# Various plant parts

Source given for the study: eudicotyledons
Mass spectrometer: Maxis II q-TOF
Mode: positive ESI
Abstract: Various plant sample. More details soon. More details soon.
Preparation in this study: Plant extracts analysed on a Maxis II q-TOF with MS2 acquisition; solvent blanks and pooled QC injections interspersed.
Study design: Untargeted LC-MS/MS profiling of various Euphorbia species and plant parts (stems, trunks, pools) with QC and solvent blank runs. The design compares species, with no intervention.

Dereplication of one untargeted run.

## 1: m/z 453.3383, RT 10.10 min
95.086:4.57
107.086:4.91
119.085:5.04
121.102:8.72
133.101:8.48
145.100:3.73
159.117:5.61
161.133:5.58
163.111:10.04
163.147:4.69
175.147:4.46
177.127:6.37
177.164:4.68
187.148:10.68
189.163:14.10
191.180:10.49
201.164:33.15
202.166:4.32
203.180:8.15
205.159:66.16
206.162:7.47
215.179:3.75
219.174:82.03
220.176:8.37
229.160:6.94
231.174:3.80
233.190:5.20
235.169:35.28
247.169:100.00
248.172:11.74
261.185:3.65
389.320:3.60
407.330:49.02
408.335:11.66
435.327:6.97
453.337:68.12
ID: Ion formula C30H45O3+; adduct and structure open. (p = 1.00).
Fragment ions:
  453.337 precursor
  435.327 C30H43O2+ loss of H2O
  407.330 C29H43O+ loss of CH2O2
  247.169 C16H23O2+
  235.169 C15H23O2+
  233.190 C16H25O+
  229.160 C16H21O+
  219.174 C15H23O+
  205.159 C14H21O+
  203.180 C15H23+
  201.164 C15H21+
  191.180 C14H23+
  187.148 C14H19+
  177.164 C13H21+
  177.127 C12H17O+
  119.085 C9H11+
  107.086 C8H11+
  95.086 C7H11+

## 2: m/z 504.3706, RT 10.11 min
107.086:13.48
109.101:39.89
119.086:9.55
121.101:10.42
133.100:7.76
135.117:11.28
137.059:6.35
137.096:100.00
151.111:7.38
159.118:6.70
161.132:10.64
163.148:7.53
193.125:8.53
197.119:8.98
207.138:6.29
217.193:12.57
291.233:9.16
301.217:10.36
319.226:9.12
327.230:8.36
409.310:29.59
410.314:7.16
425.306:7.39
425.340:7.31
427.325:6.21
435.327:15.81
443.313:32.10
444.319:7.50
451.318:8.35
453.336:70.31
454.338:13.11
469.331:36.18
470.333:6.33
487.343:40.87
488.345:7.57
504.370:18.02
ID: Likely formula C30H46O5 ([M+NH4]+, ion C30H50NO5+). (p = 0.96).
Fragment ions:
  504.370 precursor
  487.343 C30H47O5+ loss of NH3
  469.331 C30H45O4+ loss of H2O + NH3
  427.325 C28H43O3+ loss of C2H7NO2
  425.306 C28H41O3+ loss of C2H9NO2
  409.310 C28H41O2+ loss of C2H9NO3
  301.217 C20H29O2+
  291.233 C19H31O2+
  207.138 C13H19O2+
  197.119 C11H17O3+
  151.111 C10H15O+
  137.096 C9H13O+
  137.059 C8H9O2+
  119.086 C9H11+
  109.101 C8H13+
  107.086 C8H11+

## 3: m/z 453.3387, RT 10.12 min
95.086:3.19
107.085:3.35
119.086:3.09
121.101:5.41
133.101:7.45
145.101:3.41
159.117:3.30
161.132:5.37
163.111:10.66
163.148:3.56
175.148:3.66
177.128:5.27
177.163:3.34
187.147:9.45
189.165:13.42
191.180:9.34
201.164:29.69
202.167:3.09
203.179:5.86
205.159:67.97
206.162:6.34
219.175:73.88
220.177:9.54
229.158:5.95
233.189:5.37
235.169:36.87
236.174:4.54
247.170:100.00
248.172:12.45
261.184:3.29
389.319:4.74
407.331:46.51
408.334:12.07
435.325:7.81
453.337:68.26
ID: Ion formula C30H45O3+; adduct and structure open. (p = 1.00).
Fragment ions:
  453.337 precursor
  435.325 C30H43O2+ loss of H2O
  407.331 C29H43O+ loss of CH2O2
  389.319 C29H41+ loss of CH2O2 + H2O
  247.170 C16H23O2+
  235.169 C15H23O2+
  219.175 C15H23O+
  205.159 C14H21O+
  203.179 C15H23+
  201.164 C15H21+
  191.180 C14H23+
  189.165 C14H21+
  177.128 C12H17O+
  163.111 C11H15O+

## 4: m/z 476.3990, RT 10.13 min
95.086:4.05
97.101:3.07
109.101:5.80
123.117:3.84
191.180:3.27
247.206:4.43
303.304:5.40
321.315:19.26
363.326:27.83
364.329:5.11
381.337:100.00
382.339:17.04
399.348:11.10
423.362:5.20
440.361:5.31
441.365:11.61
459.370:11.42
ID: Not annotated.

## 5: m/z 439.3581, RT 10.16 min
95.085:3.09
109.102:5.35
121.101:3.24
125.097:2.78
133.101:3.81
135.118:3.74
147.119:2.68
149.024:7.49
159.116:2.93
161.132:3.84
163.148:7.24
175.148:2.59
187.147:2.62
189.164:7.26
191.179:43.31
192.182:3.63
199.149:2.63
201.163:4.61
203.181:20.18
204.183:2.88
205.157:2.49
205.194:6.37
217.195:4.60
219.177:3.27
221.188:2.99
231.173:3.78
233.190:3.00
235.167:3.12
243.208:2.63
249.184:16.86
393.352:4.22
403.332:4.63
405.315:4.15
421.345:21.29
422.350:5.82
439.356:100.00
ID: Ion formula C30H47O2+; adduct and structure open. Likely class: Prenol lipids. (p = 1.00).
Fragment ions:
  439.356 precursor
  405.315 C29H41O+ loss of CH6O
  393.352 C29H45+ loss of CH2O2
  249.184 C16H25O2+
  233.190 C16H25O+
  217.195 C16H25+
  203.181 C15H23+
  199.149 C15H19+
  191.179 C14H23+
  189.164 C14H21+
  125.097 C8H13O+
  109.102 C8H13+
  95.085 C7H11+

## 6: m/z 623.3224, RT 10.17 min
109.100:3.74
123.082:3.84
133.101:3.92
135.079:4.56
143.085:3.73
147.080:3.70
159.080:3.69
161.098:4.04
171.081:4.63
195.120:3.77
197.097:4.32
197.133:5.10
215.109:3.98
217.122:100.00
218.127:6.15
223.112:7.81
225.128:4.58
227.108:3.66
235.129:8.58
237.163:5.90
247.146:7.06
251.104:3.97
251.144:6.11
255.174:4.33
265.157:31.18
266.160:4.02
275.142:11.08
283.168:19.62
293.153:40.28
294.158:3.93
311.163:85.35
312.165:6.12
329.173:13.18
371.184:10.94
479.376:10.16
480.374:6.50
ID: Unassigned.

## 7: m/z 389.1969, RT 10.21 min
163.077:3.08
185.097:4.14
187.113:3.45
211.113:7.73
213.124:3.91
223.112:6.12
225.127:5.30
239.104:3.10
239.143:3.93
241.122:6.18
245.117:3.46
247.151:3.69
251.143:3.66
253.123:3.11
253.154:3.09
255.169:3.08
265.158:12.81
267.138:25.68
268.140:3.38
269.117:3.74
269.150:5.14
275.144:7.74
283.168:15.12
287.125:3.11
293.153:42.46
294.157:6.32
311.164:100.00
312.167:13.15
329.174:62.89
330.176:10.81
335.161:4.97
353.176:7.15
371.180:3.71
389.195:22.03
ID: Likely formula C22H28O6 ([M+H]+, ion C22H29O6+). (p = 0.93).
Fragment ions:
  389.195 precursor
  353.176 C22H25O4+ loss of 2 H2O
  329.174 C20H25O4+ loss of C2H4O2
  311.164 C20H23O3+ loss of C2H6O3
  293.153 C20H21O2+ loss of C2H8O4
  283.168 C19H23O2+
  275.144 C20H19O+
  267.138 C18H19O2+
  241.122 C16H17O2+
  223.112 C16H15O+
  211.113 C15H15O+
  185.097 C13H13O+

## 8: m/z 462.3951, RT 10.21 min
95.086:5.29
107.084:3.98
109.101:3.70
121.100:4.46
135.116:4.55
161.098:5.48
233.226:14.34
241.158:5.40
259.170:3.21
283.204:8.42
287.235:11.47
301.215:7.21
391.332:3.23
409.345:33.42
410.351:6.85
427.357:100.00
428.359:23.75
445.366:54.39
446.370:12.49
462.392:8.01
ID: Likely formula C29H48O3 ([M+NH4]+, ion C29H52NO3+). (p = 0.99).
Fragment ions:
  462.392 precursor
  445.366 C29H49O3+ loss of NH3
  427.357 C29H47O2+ loss of H2O + NH3
  241.158 C17H21O+
  233.226 C17H29+
  95.086 C7H11+

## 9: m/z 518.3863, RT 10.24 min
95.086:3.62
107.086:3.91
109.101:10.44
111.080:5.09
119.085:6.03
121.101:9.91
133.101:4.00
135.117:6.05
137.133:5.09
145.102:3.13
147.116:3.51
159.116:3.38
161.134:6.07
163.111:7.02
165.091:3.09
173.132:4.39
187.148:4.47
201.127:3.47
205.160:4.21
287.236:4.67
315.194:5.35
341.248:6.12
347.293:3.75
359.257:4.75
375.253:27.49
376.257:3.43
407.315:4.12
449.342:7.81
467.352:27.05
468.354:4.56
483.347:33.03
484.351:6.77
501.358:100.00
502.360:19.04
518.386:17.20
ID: Likely formula C31H48O5 ([M+NH4]+, ion C31H52NO5+). (p = 0.93).
Fragment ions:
  518.386 precursor
  501.358 C31H49O5+ loss of NH3
  483.347 C31H47O4+ loss of H2O + NH3
  407.315 C25H43O4+
  375.253 C23H35O4+
  359.257 C23H35O3+
  341.248 C23H33O2+
  287.236 C20H31O+
  205.160 C14H21O+
  187.148 C14H19+
  173.132 C13H17+
  163.111 C11H15O+
  137.133 C10H17+
  119.085 C9H11+
  111.080 C7H11O+
  109.101 C8H13+

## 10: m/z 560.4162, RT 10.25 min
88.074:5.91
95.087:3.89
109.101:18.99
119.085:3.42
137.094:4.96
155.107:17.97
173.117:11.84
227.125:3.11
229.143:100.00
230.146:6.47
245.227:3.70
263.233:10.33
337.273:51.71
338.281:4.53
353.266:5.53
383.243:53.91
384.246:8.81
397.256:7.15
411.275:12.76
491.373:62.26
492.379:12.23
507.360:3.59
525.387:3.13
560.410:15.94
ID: No confident match or formula.

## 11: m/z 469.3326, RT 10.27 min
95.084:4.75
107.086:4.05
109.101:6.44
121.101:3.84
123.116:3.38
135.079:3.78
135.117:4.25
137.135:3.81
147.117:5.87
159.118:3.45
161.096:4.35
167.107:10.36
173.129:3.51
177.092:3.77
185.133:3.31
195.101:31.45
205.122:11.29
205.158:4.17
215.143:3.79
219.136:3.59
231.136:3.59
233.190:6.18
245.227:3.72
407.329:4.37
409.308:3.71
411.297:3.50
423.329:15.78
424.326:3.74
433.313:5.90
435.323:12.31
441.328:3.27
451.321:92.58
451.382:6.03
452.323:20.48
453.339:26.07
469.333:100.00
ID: Ion formula C30H45O4+; adduct and structure open. (p = 1.00).
Fragment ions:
  469.333 precursor
  451.321 C30H43O3+ loss of H2O
  433.313 C30H41O2+ loss of 2 H2O
  423.329 C29H43O2+ loss of CH2O2
  245.227 C18H29+
  233.190 C16H25O+
  215.143 C15H19O+
  205.122 C13H17O2+
  195.101 C11H15O3+
  177.092 C11H13O2+
  167.107 C10H15O2+
  161.096 C11H13O+
  109.101 C8H13+
  107.086 C8H11+

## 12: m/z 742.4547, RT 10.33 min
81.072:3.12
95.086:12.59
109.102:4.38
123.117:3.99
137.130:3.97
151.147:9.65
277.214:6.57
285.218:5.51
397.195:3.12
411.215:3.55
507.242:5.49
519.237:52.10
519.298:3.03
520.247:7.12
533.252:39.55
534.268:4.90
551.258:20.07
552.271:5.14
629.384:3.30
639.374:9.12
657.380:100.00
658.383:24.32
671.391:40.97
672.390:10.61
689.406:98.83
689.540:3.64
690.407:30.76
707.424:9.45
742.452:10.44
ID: No annotation.

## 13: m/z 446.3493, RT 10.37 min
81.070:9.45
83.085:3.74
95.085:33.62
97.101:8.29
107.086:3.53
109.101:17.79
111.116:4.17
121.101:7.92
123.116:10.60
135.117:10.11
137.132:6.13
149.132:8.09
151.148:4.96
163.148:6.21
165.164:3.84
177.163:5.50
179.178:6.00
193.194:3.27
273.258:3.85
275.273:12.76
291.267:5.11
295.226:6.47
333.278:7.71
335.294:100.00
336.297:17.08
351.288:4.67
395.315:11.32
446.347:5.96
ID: Likely formula C24H44O6 ([M+NH4]+, ion C24H48NO6+). (p = 0.99).
Fragment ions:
  446.347 precursor
  335.294 C22H39O2+
  151.148 C11H19+
  137.132 C10H17+
  111.116 C8H15+
  109.101 C8H13+
  97.101 C7H13+
  95.085 C7H11+
  81.070 C6H9+

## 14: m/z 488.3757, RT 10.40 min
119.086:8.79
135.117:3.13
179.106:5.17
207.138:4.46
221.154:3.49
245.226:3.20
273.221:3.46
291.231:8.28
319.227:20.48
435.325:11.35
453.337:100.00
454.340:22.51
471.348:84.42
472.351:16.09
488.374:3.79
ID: Ion formula C30H50NO4+; adduct and structure open. (p = 0.99).
Fragment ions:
  488.374 precursor
  471.348 C30H47O4+ loss of NH3
  453.337 C30H45O3+ loss of H2O + NH3
  435.325 C30H43O2+ loss of 2 H2O + NH3
  319.227 C20H31O3+
  291.231 C19H31O2+
  207.138 C13H19O2+
  119.086 C9H11+

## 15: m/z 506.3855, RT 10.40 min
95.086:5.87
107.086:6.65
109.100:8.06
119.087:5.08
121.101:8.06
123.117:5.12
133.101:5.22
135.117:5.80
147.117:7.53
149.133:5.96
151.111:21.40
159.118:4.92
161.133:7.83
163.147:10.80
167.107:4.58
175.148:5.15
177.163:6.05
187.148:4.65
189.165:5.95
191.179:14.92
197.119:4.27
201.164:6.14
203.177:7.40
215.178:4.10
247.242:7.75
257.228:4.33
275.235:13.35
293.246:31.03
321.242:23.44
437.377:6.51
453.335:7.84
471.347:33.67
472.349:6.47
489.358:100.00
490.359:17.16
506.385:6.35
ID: Ion formula C30H52NO5+; adduct and structure open. This ion alone may not settle the call. (p = 0.95).
Fragment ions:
  506.385 precursor
  489.358 C30H49O5+ loss of NH3
  471.347 C30H47O4+ loss of H2O + NH3
  321.242 C20H33O3+
  257.228 C19H29+
  247.242 C18H31+
  201.164 C15H21+
  197.119 C11H17O3+
  189.165 C14H21+
  187.148 C14H19+
  167.107 C10H15O2+
  107.086 C8H11+
  95.086 C7H11+

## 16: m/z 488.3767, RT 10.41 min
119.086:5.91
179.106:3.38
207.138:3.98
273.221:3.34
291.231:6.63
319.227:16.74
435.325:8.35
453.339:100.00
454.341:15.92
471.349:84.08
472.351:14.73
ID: Likely formula C30H46O4 ([M+NH4]+, ion C30H50NO4+). (p = 0.97).
Fragment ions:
  471.349 C30H47O4+ loss of NH3
  453.339 C30H45O3+ loss of H2O + NH3
  435.325 C30H43O2+ loss of 2 H2O + NH3
  319.227 C20H31O3+
  291.231 C19H31O2+
  119.086 C9H11+

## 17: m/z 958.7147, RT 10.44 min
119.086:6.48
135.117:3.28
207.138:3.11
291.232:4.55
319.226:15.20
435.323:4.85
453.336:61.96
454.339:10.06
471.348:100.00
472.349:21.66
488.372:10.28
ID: Unassigned.

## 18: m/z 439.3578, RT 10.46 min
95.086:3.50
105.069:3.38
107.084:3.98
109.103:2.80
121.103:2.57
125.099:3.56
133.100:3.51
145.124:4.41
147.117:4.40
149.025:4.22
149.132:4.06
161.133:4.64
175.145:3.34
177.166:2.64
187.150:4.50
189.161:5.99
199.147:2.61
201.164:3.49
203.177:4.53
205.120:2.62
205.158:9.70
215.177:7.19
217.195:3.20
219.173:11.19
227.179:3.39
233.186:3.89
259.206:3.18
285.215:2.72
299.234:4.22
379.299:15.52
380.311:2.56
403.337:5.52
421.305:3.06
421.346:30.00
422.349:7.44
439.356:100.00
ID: Ion formula C30H47O2+; adduct and structure open. (p = 0.97).
Fragment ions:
  439.356 precursor
  421.346 C30H45O+ loss of H2O
  403.337 C30H43+ loss of 2 H2O
  379.299 C27H39O+ loss of C3H8O
  259.206 C18H27O+
  227.179 C17H23+
  217.195 C16H25+
  205.158 C14H21O+
  201.164 C15H21+
  187.150 C14H19+
  95.086 C7H11+
